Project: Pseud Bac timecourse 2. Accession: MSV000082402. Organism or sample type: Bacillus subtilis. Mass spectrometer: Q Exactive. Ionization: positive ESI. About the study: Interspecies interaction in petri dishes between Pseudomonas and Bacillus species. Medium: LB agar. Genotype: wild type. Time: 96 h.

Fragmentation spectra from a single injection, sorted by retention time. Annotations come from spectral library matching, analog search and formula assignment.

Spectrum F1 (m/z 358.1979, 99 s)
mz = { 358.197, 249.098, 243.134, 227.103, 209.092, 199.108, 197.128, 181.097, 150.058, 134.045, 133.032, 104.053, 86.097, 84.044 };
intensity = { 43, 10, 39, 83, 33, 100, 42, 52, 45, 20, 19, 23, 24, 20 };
ann = ["C16H28N3O6+ precursor", "", "C11H19N2O4+", "C10H15N2O4+", "C10H13N2O3+", "C9H15N2O3+", "C10H17N2O2+", "C9H13N2O2+", "", "C4H8NO4+", "", "", "C5H12N+", "C4H6NO+"]
Annotation?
Likely formula C16H27N3O6 ([M+H]+, ion C16H28N3O6+).

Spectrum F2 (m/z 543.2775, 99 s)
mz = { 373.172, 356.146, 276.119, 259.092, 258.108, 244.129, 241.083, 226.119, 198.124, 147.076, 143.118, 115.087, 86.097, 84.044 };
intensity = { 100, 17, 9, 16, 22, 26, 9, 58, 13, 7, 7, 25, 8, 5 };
ann = ["C15H25N4O7+", "C15H22N3O7+", "C10H18N3O6+", "C10H15N2O6+", "C10H16N3O5+", "C10H18N3O4+", "", "C10H16N3O3+", "C9H16N3O2+", "C5H11N2O3+", "C7H15N2O+", "C5H11N2O+", "C5H12N+", "C4H6NO+"]
What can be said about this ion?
Likely formula C23H38N6O9 ([M+H]+, ion C23H39N6O9+).
Candidates for C23H38N6O9 [M+H]+, with the chance of each: CCC(C)C(NC(=O)CN)C(=O)N1CCCC1C(=O)NC(CCC(N)=O)C(=O)NC(CCC(=O)O)C(=O)O (in silico), p=0.12; CC(C)CC(NC(=O)CN)C(=O)N1CCCC1C(=O)NC(CCC(N)=O)C(=O)NC(CCC(=O)O)C(=O)O (in silico), p=0.09; not listed, p=0.79

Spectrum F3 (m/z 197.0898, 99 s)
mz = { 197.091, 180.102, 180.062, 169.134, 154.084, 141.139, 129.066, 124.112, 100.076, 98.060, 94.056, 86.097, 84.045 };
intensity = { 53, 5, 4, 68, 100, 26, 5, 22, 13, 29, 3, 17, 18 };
ann = ["C7H14N2NaO3+ precursor", "", "", "", "C6H13NNaO2+ (loss of HNCO)", "", "C5H9N2O2+ (loss of C2H5NaO)", "", "C5H10NO+ (loss of C2H4NNaO2)", "C5H8NO+ (loss of C2H6NNaO2)", "", "C5H12N+", "C4H6NO+"]
What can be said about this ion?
Likely formula C7H14N2O3 ([M+Na]+, ion C7H14N2NaO3+). Class: Carboxylic acids and derivatives.
Candidates for C7H14N2O3 [M+Na]+, with the chance of each: CC(C)CC(NC(N)=O)C(=O)O, p=0.19; 2-(carbamoylamino)-3-methylpentanoic acid, CCC(C)C(NC(N)=O)C(=O)O, p=0.17; not listed, p=0.64

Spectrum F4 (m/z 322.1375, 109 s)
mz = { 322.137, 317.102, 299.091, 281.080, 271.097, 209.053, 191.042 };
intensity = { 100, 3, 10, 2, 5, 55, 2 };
ann = ["C13H21N3NaO5+ precursor", "", "", "", "", "C7H10N2NaO4+", ""]
Best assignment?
Likely formula C13H21N3O5 ([M+Na]+, ion C13H21N3NaO5+).

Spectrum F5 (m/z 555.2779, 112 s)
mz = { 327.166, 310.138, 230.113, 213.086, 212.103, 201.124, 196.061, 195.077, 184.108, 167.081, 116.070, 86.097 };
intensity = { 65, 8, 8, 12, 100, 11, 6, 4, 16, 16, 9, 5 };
ann = ["", "", "C9H16N3O4+", "C9H13N2O4+", "C9H14N3O3+", "C9H17N2O3+", "", "C9H11N2O3+", "C8H14N3O2+", "C8H11N2O2+", "C5H10NO2+", "C5H12N+"]
What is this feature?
Likely formula C24H38N6O9 ([M+H]+, ion C24H39N6O9+).
Candidates for C24H38N6O9 [M+H]+, with the chance of each: CCC(C)C(NC(=O)C(N)CC(=O)O)C(=O)N1CCCC1C(=O)NC(CC(N)=O)C(=O)N1CCCC1C(=O)O (in silico), p=0.07; CC(C)CC(NC(=O)C(N)CC(=O)O)C(=O)N1CCCC1C(=O)NC(CC(N)=O)C(=O)N1CCCC1C(=O)O (in silico), p=0.03; not listed, p=0.90

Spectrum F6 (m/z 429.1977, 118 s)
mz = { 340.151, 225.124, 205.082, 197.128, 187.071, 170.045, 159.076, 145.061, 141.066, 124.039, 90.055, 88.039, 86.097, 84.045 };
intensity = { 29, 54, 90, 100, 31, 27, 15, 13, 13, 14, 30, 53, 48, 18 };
ann = ["C15H22N3O6+ (loss of C3H7NO2)", "C11H17N2O3+", "C7H13N2O5+", "C10H17N2O2+", "C7H11N2O4+", "C7H8NO4+", "C6H11N2O3+", "C5H9N2O3+", "C6H9N2O2+", "C6H6NO2+", "C3H8NO2+", "C3H6NO2+", "C5H12N+", "C4H6NO+"]
Best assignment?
Likely formula C18H28N4O8 ([M+H]+, ion C18H29N4O8+).

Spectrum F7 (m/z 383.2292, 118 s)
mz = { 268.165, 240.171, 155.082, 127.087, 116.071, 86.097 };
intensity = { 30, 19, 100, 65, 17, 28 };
ann = ["C13H22N3O3+", "C12H22N3O2+", "C7H11N2O2+", "C6H11N2O+", "C5H10NO2+", "C5H12N+"]
Annotation?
Likely formula C18H30N4O5 ([M+H]+, ion C18H31N4O5+).
Candidates for C18H30N4O5 [M+H]+, with the chance of each: CCC(C)C(NC(=O)C1CCCN1C(=O)CN)C(=O)N1CCCC1C(=O)O, p=0.18; CC(C)CC(NC(=O)C1CCCN1C(=O)CN)C(=O)N1CCCC1C(=O)O (in silico), p=0.08; not listed, p=0.74

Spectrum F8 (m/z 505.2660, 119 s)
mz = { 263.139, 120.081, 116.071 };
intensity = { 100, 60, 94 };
ann = ["C14H19N2O3+", "C8H10N+", "C5H10NO2+"]
Identity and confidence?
Ion formula C25H37N4O7+; adduct and structure open.

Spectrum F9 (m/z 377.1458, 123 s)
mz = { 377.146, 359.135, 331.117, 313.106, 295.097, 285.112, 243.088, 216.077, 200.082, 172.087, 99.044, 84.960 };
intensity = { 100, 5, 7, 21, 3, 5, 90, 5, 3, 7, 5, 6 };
ann = ["C17H21N4O6+ precursor", "C17H19N4O5+ (loss of H2O)", "", "", "", "", "C12H11N4O2+", "C11H10N3O2+", "C11H10N3O+", "C10H10N3+", "C5H7O2+", ""]
What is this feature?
Level 3: C17H20N4O6 | [M+H]+ | Riboflavin or isomer | Cc1cc2nc3c(O)nc(=O)nc-3n(CC(O)C(O)C(O)CO)c2cc1C

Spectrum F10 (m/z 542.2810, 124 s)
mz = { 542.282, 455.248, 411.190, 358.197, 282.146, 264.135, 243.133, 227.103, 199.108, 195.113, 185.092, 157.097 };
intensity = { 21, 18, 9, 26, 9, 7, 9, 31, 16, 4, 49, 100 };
ann = ["C24H40N5O9+ precursor", "", "", "C16H28N3O6+", "C13H20N3O4+", "C13H18N3O3+", "C11H19N2O4+", "C10H15N2O4+", "C9H15N2O3+", "", "C8H13N2O3+", "C7H13N2O2+"]
Identity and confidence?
Likely formula C24H39N5O9 ([M+H]+, ion C24H40N5O9+). Class: Polypeptides.
Candidates for C24H39N5O9 [M+H]+, with the chance of each: CC(C)CC(NC(=O)C(CCC(=O)O)NC(=O)C1CCCN1C(=O)C1CCCN1C(=O)C(N)CO)C(=O)O (in silico), p=0.12; CCC(C)C(NC(=O)C(CCC(=O)O)NC(=O)C1CCCN1C(=O)C1CCCN1C(=O)C(N)CO)C(=O)O (in silico), p=0.08; not listed, p=0.80

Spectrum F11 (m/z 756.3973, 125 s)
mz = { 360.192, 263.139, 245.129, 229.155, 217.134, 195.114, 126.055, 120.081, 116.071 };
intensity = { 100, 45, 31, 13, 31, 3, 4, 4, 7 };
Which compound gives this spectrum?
Unknown.

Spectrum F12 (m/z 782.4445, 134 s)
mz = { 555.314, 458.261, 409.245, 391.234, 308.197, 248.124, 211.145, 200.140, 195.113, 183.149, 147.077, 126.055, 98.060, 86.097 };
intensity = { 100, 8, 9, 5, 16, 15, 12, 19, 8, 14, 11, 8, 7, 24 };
ann = ["C25H43N6O8+", "", "", "", "C16H26N3O3+", "C9H18N3O5+", "C11H19N2O2+", "C9H18N3O2+", "C10H15N2O2+", "C10H19N2O+", "C5H11N2O3+", "C6H8NO2+", "C5H8NO+", "C5H12N+"]
Annotation?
Likely formula C35H59N9O11 ([M+H]+, ion C35H60N9O11+). Class: Polypeptides.
Candidates for C35H59N9O11 [M+H]+, with the chance of each: CCC(C)C(NC(=O)C(N)CC(N)=O)C(=O)N1CCCC1C(=O)N1CCCC1C(=O)NC(CC(C)C)C(=O)NC(C(=O)NC(CCC(N)=O)C(=O)O)C(C)O, p=0.43; not listed, p=0.57

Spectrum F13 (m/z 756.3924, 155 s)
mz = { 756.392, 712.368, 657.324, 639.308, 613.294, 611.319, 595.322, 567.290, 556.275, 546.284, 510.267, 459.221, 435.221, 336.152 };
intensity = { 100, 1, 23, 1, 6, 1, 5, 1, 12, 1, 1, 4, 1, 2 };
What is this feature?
Not annotated.

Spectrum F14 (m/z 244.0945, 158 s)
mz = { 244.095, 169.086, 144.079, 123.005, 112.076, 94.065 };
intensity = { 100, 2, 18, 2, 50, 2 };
ann = ["C12H15NNaO3+ precursor", "C9H13O3+ (loss of C3H2NNa)", "C8H11NNa+", "", "C6H10NO+", ""]
Which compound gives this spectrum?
Likely formula C12H15NO3 ([M+Na]+, ion C12H15NNaO3+).
Candidates for C12H15NO3 [M+Na]+, with the chance of each: O=C(O)CCC(=O)NCCc1ccccc1, p=0.48; 4-(4-ethylanilino)-4-oxobutanoic acid, CCc1ccc(NC(=O)CCC(=O)O)cc1, p=0.04; 4-(2,6-dimethylanilino)-4-oxobutanoic acid, Cc1cccc(C)c1NC(=O)CCC(=O)O, p=0.03; not listed, p=0.45

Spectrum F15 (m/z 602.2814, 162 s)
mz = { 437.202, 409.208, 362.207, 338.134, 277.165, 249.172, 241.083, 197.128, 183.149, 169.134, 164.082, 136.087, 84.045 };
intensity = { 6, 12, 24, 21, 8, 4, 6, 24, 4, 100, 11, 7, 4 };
ann = ["C20H29N4O7+", "C19H29N4O6+", "C19H28N3O4+", "C15H20N3O6+", "", "C13H21N4O+", "C10H13N2O5+", "C10H17N2O2+", "C10H19N2O+", "C9H17N2O+", "C8H10N3O+", "C7H10N3+", "C4H6NO+"]
Which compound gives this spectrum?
Likely formula C29H39N5O9 ([M+H]+, ion C29H40N5O9+).
Candidates for C29H39N5O9 [M+H]+, with the chance of each: CC(C)C(NC(=O)C1CCCN1C(=O)C(CCC(=O)O)NC(=O)C1CCC(=O)N1)C(=O)NC(Cc1ccccc1)C(=O)O (in silico), p=0.20; not listed, p=0.80

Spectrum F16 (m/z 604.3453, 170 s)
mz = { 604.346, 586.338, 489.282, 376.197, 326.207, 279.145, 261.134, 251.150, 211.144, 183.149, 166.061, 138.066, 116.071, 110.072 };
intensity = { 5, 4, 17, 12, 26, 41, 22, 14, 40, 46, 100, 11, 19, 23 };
ann = ["C29H46N7O7+ precursor", "", "C24H37N6O5+", "C15H28N4O7+•", "C16H28N3O4+", "C13H19N4O3+", "C13H17N4O2+", "", "C11H19N2O2+", "C10H19N2O+", "C7H8N3O2+", "C6H8N3O+", "C5H10NO2+", "C5H8N3+"]
Annotation?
Likely formula C29H45N7O7 ([M+H]+, ion C29H46N7O7+). Class: Polypeptides.

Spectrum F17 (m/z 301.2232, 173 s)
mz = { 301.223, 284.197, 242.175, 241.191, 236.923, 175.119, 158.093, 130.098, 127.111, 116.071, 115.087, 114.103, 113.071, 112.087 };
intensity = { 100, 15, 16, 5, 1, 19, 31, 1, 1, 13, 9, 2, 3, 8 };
ann = ["C14H29N4O3+ precursor", "C14H26N3O3+ (loss of NH3)", "C13H24NO3+ (loss of CH5N3)", "C13H25N2O2+ (loss of CH4N2O)", "", "C6H15N4O2+", "C6H12N3O2+", "C5H12N3O+", "C8H15O+", "C5H10NO2+", "C5H11N2O+", "C5H12N3+", "C5H9N2O+", "C5H10N3+"]
Annotation?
Likely formula C14H28N4O3 ([M+H]+, ion C14H29N4O3+).

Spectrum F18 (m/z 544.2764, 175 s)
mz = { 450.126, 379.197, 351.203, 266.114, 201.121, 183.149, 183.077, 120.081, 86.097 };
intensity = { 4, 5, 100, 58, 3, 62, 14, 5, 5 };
ann = ["", "C18H27N4O5+", "C17H27N4O4+", "C12H16N3O4+", "", "C10H19N2O+", "C8H11N2O3+", "C8H10N+", "C5H12N+"]
Annotation?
Likely formula C27H37N5O7 ([M+H]+, ion C27H38N5O7+).
Candidates for C27H37N5O7 [M+H]+, with the chance of each: CCC(C)C(NC(=O)C1CCCN1C(=O)CNC(=O)C1CCC(=O)N1)C(=O)NC(Cc1ccccc1)C(=O)O (in silico), p=0.21; not listed, p=0.79

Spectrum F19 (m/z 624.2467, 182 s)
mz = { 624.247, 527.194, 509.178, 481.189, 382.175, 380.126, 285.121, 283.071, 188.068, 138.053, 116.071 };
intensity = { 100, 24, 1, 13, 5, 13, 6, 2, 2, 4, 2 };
ann = ["C29H39N5NaO7S+ precursor", "C24H32N4NaO6S+ (loss of C5H7NO)", "", "", "", "", "C14H18N2NaO3+", "", "C9H11NNaO2+", "C5H9NNaO2+", "C5H10NO2+"]
Which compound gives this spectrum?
Likely formula C29H39N5O7S ([M+Na]+, ion C29H39N5NaO7S+).
Candidates for C29H39N5O7S [M+Na]+, with the chance of each: CSCCC(NC(=O)C1CCC(=O)N1)C(=O)N1CCCC1C(=O)NC(Cc1ccccc1)C(=O)N1CCCC1C(=O)O (in silico), p=0.18; not listed, p=0.82

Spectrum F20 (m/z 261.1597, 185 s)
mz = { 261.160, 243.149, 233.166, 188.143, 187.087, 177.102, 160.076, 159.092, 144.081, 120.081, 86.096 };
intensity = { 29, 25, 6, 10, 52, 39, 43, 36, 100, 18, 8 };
ann = ["C15H21N2O2+ precursor", "C15H19N2O+ (loss of H2O)", "C14H21N2O+ (loss of CO)", "C13H18N+ (loss of C2H3NO2)", "C11H11N2O+ (loss of C4H10O)", "C10H13N2O+ (loss of C5H8O)", "C10H10NO+", "C10H11N2+", "C10H10N+", "C8H10N+", "C5H12N+"]
What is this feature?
Ion formula C15H21N2O2+; adduct and structure open.
